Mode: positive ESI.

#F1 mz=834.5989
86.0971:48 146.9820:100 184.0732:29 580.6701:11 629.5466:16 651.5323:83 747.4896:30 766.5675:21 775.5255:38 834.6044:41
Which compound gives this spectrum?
Lipid PC 38:3 (C46H86NO8P, [M+Na]+); chains and positions are not fixed. Another ion of the same compound would help confirm this. Estimated probability 0.90. RT 10.2 min. Energy setting: 25.
Fragment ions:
  834.6044 = C46H86NNaO8P+ precursor
  146.9820 = C2H5NaO4P+
  86.0971 = C5H12N+

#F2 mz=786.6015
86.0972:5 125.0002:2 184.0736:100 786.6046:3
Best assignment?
Ion formula C44H85NO8P+; adduct and structure open. Class: Glycerophospholipids. Estimated probability 1.00. RT 10.2 min. Energy setting: 25.
Fragment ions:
  786.6046 = C44H85NO8P+ precursor
  184.0736 = C5H15NO4P+
  86.0972 = C5H12N+

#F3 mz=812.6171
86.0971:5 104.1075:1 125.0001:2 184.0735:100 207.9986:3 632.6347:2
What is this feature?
Level 3: PC 38:3 | C46H86NO8P | [M+H]+. RT 10.2 min. Energy setting: 25.
Fragment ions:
  184.0735 = C5H15NO4P+
  86.0971 = C5H12N+

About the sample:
Sample origin: Homo sapiens
Acquired on: Thermo Q Exactive Orbitrap
Sample: a blank or control run
Sample metadata: genotype: control shRNA (shNC); method: positive ion mode; medium: DMEM with 10% fetal bovine serum; extract: methanol-chloroform lipid extraction; strain: RCC4; material: renal cancer cells
Study: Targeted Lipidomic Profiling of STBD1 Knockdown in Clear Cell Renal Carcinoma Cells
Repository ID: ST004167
